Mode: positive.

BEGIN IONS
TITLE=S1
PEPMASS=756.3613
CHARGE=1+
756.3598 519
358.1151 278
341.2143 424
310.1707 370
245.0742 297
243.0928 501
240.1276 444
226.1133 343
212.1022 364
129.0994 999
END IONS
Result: Formula only (level 4): C39H46FN9O6, [M+H]+. RT = 3.6 min

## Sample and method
Organism or sample type: Homo sapiens
Instrument: maXis
Sample: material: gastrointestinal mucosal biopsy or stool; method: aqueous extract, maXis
Study: Human dataset
MassIVE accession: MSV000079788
